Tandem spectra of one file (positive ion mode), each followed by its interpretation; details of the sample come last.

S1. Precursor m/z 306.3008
pk 71.0839 2, pk 71.0969 3, pk 85.0983 5, pk 88.1153 3, pk 89.0601 18, pk 107.0695 70 "C4H11O3+", pk 149.0278 4, pk 203.1424 3, pk 219.1655 12, pk 289.2314 5, pk 289.2729 100 "C17H37O3+ loss of NH3", pk 306.2996 32 "precursor"
Annotation: Ion C17H40NO3+, likely [M+NH4]+ of C17H36O3; structure open. Class: Organooxygen compounds. (p = 0.94). Observed at 2.4 min.
Ranked candidates for C17H36O3 [M+NH4]+: 2-(2-tridecoxyethoxy)ethanol, CCCCCCCCCCCCCOCCOCCO: 44%; 2-[2-(11-methyldodecoxy)ethoxy]ethanol, CC(C)CCCCCCCCCCOCCOCCO: 3%; not listed: 53%

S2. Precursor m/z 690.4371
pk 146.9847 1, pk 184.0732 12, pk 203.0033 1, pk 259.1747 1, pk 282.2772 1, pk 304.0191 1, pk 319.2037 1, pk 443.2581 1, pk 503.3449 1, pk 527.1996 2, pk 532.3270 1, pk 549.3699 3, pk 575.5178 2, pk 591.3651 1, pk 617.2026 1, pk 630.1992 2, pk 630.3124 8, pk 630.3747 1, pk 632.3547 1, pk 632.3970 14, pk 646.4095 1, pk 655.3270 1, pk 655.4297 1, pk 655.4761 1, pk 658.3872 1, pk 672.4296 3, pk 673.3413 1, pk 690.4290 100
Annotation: Unassigned. Observed at 1.9 min.

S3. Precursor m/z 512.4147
pk 89.0604 6 "C4H9O2+", pk 133.0859 12 "C6H13O3+", pk 177.1111 7 "C8H17O4+", pk 221.1362 2, pk 239.1494 2, pk 283.1747 2 "C12H27O7+", pk 327.2019 51 "C14H31O8+", pk 495.3901 13 "C26H55O8+ loss of NH3", pk 510.7766 1, pk 512.4157 100 "precursor"
Annotation: Ion C26H58NO8+, likely [M+NH4]+ of C26H54O8; structure open. Class: Organooxygen compounds. (p = 0.97). Observed at 1.6 min.
Ranked candidates for C26H54O8 [M+NH4]+: Dodecylheptaglycol, CCCCCCCCCCCCOCCOCCOCCOCCOCCOCCOCCO: 18%; CCCCCCCCCCC(C)OCCOCCOCCOCCOCCOCCOCCO (in silico): 7%; CCCCCCCC(CCCC)OCCOCCOCCOCCOCCOCCOCCO: 6%; not listed: 69%

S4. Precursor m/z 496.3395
pk 86.0975 4, pk 104.1077 17 "C5H14NO+", pk 124.9998 5 "C2H6O4P+", pk 166.0628 2 "C5H13NO3P+", pk 184.0730 55 "C5H15NO4P+", pk 258.1097 4 "C8H21NO6P+", pk 313.2746 8 "C19H37O3+", pk 419.2547 3 "C21H40O6P+ loss of C3H11NO", pk 478.3294 50 "C24H49NO6P+ loss of H2O", pk 494.7648 5, pk 496.3393 100 "precursor"
Annotation: lysophosphatidylcholine; LPC 16:0; C24H50NO7P; [M+H]+. Observed at 1.6 min.

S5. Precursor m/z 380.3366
pk 89.0595 13, pk 102.1279 31, pk 133.0849 16, pk 151.0952 4, pk 177.1104 5, pk 195.1220 93 "C8H19O5+", pk 251.0460 43, pk 319.1915 7, pk 320.1984 45, pk 362.3257 2, pk 363.1760 6, pk 363.3090 100 "C20H43O5+ loss of NH3", pk 380.3390 56 "precursor"
Annotation: Ion formula C20H46NO5+; adduct and structure open. Class: Organooxygen compounds. (p = 0.99). Observed at 1.9 min.

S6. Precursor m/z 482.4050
pk 89.0603 9, pk 133.0856 16, pk 177.1115 9, pk 195.1213 2, pk 239.1503 3, pk 283.1747 71 "C12H27O7+", pk 465.3790 26 "C25H53O7+ loss of NH3", pk 482.4024 100 "precursor"
Annotation: Ion C25H56NO7+, likely [M+NH4]+ of C25H52O7; structure open. Class: Organooxygen compounds. (p = 0.94). Observed at 2.0 min.
Ranked candidates for C25H52O7 [M+NH4]+: CCCCCCCCCCCCCOCCOCCOCCOCCOCCOCCO: 22%; CCCCCCCCCCCC(C)OCCOCCOCCOCCOCCOCCO (in silico): 10%; not listed: 68%

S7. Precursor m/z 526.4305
pk 89.0605 5, pk 133.0856 10, pk 177.1117 6, pk 221.1374 2, pk 223.0513 2, pk 239.1462 1, pk 283.1740 2, pk 327.2014 44 "C14H31O8+", pk 397.0622 2, pk 453.1213 7, pk 509.1848 26, pk 509.4019 13 "C27H57O8+ loss of NH3", pk 524.7568 1, pk 526.4304 100 "precursor"
Annotation: Ion C27H60NO8+, likely [M+NH4]+ of C27H56O8; structure open. Class: Organooxygen compounds. (p = 0.91). Observed at 2.1 min.

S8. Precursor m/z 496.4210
pk 89.0608 7, pk 133.0855 13, pk 177.1117 7, pk 184.0730 2, pk 195.1210 2, pk 239.1472 2, pk 283.1747 64 "C12H27O7+", pk 479.3911 21 "C26H55O7+ loss of NH3", pk 496.4201 100 "precursor"
Annotation: Ion C26H58NO7+, likely [M+NH4]+ of C26H54O7; structure open. Class: Organooxygen compounds. (p = 0.99). Observed at 2.4 min.
Ranked candidates for C26H54O7 [M+NH4]+: 3,6,9,12,15,18-Hexaoxadotriacontan-1-ol, CCCCCCCCCCCCCCOCCOCCOCCOCCOCCOCCO: 30%; CCCCCCCCCCCCC(C)OCCOCCOCCOCCOCCOCCO (in silico): 7%; not listed: 63%

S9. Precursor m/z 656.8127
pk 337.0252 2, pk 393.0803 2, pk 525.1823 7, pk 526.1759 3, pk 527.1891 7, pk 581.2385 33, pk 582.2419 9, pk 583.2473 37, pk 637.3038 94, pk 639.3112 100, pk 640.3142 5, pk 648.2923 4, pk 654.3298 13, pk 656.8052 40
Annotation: No annotation. Observed at 2.6 min.

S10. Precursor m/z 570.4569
pk 89.0604 4 "C4H9O2+", pk 133.0861 10 "C6H13O3+", pk 177.1120 7 "C8H17O4+", pk 221.1375 2, pk 265.1642 1, pk 283.1751 2, pk 327.2010 2 "C14H31O8+", pk 371.2272 45 "C16H35O9+", pk 511.2814 1, pk 512.3604 2, pk 553.4310 8 "C29H61O9+ loss of NH3", pk 570.4566 100 "precursor"
Annotation: Ion C29H64NO9+, likely [M+NH4]+ of C29H60O9; structure open. Class: Organooxygen compounds. (p = 0.96). Observed at 1.9 min.
Ranked candidates for C29H60O9 [M+NH4]+: CCCCCCCCCCCC(C)OCCOCCOCCOCCOCCOCCOCCOCCO: 23%; CCCCCCCCCCCCCOCCOCCOCCOCCOCCOCCOCCOCCO: 6%; CCCCCCC(CCCCCC)OCCOCCOCCOCCOCCOCCOCCOCCO (in silico): 3%; not listed: 68%

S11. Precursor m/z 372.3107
pk 67.0561 6, pk 81.0713 8, pk 95.0871 8, pk 107.0856 3, pk 109.1017 5 "C8H13+", pk 121.1007 6 "C9H13+", pk 123.1167 7 "C9H15+", pk 133.1001 5 "C10H13+", pk 135.1153 6, pk 137.1312 3, pk 147.1163 4, pk 161.1334 8, pk 163.1496 6, pk 165.1649 5, pk 175.1480 6 "C13H19+", pk 179.1806 4, pk 189.1652 3, pk 203.1723 3, pk 245.2263 55 "C18H29+", pk 263.2371 100 "C18H31O+", pk 281.2431 4, pk 283.2613 30 "C18H35O2+ loss of C3H7NO2", pk 319.3036 4, pk 323.2501 5, pk 337.2730 93 "C21H37O3+ loss of H2O + NH3", pk 355.1069 7, pk 355.2852 79 "C21H39O4+ loss of NH3", pk 372.3099 68 "precursor"
Annotation: Ion formula C21H42NO4+; adduct and structure open. Class: Fatty Acyls. (p = 1.00). Observed at 2.2 min.

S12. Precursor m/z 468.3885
pk 89.0609 8, pk 133.0855 13, pk 177.1117 9, pk 195.1218 2, pk 239.1494 2, pk 283.1753 71 "C12H27O7+", pk 451.3630 24 "C24H51O7+ loss of NH3", pk 468.3895 100 "precursor"
Annotation: Ion C24H54NO7+, likely [M+NH4]+ of C24H50O7; structure open. Class: Organooxygen compounds. (p = 0.98). Observed at 1.6 min.
Ranked candidates for C24H50O7 [M+NH4]+: Hexaethylene glycol monododecyl ether, CCCCCCCCCCCCOCCOCCOCCOCCOCCOCCO: 45%; CCCCCCCCCCC(C)OCCOCCOCCOCCOCCOCCO (in silico): 4%; CCCCCCCC(CCCC)OCCOCCOCCOCCOCCOCCO: 3%; not listed: 48%

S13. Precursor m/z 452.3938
pk 89.0606 13, pk 133.0860 22, pk 151.0970 3, pk 177.1112 7, pk 195.1229 3, pk 239.1488 99 "C10H23O6+", pk 435.3672 49 "C24H51O6+ loss of NH3", pk 452.3936 100 "precursor"
Annotation: Ion C24H54NO6+, likely [M+NH4]+ of C24H50O6; structure open. Class: Organooxygen compounds. (p = 0.98). Observed at 2.5 min.
Ranked candidates for C24H50O6 [M+NH4]+: CCCCCCCCCCCCCCOCCOCCOCCOCCOCCO: 43%; CCCCCCCCCCCCC(C)OCCOCCOCCOCCOCCO (in silico): 5%; not listed: 52%

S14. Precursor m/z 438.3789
pk 89.0609 14, pk 133.0862 23, pk 151.0973 2, pk 177.1121 6, pk 195.1233 4, pk 239.1488 100 "C10H23O6+", pk 421.3527 54 "C23H49O6+ loss of NH3", pk 438.3784 85 "precursor"
Annotation: Ion C23H52NO6+, likely [M+NH4]+ of C23H48O6; structure open. (p = 0.98). Observed at 2.2 min.
Ranked candidates for C23H48O6 [M+NH4]+: 2-[2-[2-[2-(2-tridecoxyethoxy)ethoxy]ethoxy]ethoxy]ethanol, CCCCCCCCCCCCCOCCOCCOCCOCCOCCO: 20%; CCCCCCCCCCCC(C)OCCOCCOCCOCCOCCO (in silico): 8%; CC(C)CC(C)CCCC(C)CCOCCOCCOCCOCCOCCO: 3%; not listed: 69%

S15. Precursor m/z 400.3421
pk 60.0832 1, pk 85.0297 13, pk 144.1016 2 "C7H14NO2+", pk 239.2363 3 "C16H31O+", pk 341.2687 12 "C20H37O4+ loss of C3H9N", pk 400.3414 100 "precursor"
Annotation: Lipid CAR 16:0 (C23H46NO4, [M]+), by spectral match. Class: acylcarnitine. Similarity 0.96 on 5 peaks. Observed at 1.7 min.

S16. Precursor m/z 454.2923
pk 282.2786 5 "C18H36NO+", pk 313.2735 63 "C19H37O3+", pk 393.2404 5 "C19H38O6P+ loss of C2H7NO", pk 413.2715 1, pk 436.2813 25 "C21H43NO6P+ loss of H2O", pk 454.2939 100 "precursor"
Annotation: [M+H]+ of LPE 16:0, C21H44NO7P (rule-based lipid annotation). Observed at 1.7 min.

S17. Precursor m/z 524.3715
pk 86.0977 2, pk 104.1079 11, pk 124.9996 2 "C2H6O4P+", pk 166.0613 1, pk 184.0728 39 "C5H15NO4P+", pk 258.1095 2 "C8H21NO6P+", pk 341.3044 4 "C21H41O3+", pk 447.2842 2 "C23H44O6P+ loss of C3H11NO", pk 506.3604 30 "C26H53NO6P+ loss of H2O", pk 522.7015 3, pk 524.3695 100 "precursor"
Annotation: Lipid: LPC 18:0 (C26H54NO7P, [M+H]+). Observed at 2.4 min.

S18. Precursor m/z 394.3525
pk 89.0605 14, pk 133.0855 17, pk 151.0966 4, pk 177.1127 7, pk 195.1222 100 "C8H19O5+", pk 377.3258 76 "C21H45O5+ loss of NH3", pk 394.3535 57 "precursor"
Annotation: Ion C21H48NO5+, likely [M+NH4]+ of C21H44O5; structure open. Class: Organooxygen compounds. (p = 0.95). Observed at 2.1 min.
Ranked candidates for C21H44O5 [M+NH4]+: 2-[2-[2-(2-tridecoxyethoxy)ethoxy]ethoxy]ethanol, CCCCCCCCCCCCCOCCOCCOCCOCCO: 26%; 2-[2-[2-[2-(11-methyldodecoxy)ethoxy]ethoxy]ethoxy]ethanol, CC(C)CCCCCCCCCCOCCOCCOCCOCCO: 3%; not listed: 71%

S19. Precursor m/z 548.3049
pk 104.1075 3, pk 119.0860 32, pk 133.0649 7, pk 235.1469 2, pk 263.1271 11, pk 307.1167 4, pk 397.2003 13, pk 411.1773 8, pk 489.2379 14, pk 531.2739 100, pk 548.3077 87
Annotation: Not annotated. Observed at 2.0 min.

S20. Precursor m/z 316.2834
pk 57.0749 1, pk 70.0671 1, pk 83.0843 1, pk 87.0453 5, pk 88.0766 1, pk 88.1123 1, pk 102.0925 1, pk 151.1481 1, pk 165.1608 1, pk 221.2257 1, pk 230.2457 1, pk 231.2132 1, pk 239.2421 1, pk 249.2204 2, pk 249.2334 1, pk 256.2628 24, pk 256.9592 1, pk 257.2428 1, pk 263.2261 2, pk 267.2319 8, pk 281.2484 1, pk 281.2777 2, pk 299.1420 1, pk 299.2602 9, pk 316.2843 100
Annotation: Unknown. Observed at 2.0 min.

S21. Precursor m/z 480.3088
pk 86.0982 3, pk 104.1066 6 "C5H14NO+", pk 124.9977 4, pk 166.0588 2, pk 181.0254 5 "C5H10O5P+", pk 184.0727 8 "C5H15NO4P+", pk 240.0987 5 "C8H19NO5P+", pk 265.2493 4, pk 308.2946 9 "C20H38NO+", pk 339.2888 100 "C21H39O3+", pk 419.2551 7 "C21H40O6P+ loss of C2H7NO", pk 462.2965 36 "C23H45NO6P+ loss of H2O"
Annotation: Ion formula C23H47NO7P+; adduct and structure open. Class: Glycerophospholipids. (p = 1.00). Observed at 1.9 min.

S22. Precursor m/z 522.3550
pk 86.0970 1, pk 104.1073 5 "C5H14NO+", pk 124.9993 1, pk 184.0730 37 "C5H15NO4P+", pk 258.1099 1, pk 339.2911 1, pk 504.3445 13 "C26H51NO6P+ loss of H2O", pk 520.6965 1, pk 522.3546 100 "precursor"
Annotation: LPC 18:1, C26H52NO7P, [M+H]+; lysophosphatidylcholine by its class-specific fragments. Observed at 1.7 min.

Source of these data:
Sample origin: Mus musculus
Genotype: wild type
Method: positive mode
Material: tibialis anterior skeletal muscle
Title: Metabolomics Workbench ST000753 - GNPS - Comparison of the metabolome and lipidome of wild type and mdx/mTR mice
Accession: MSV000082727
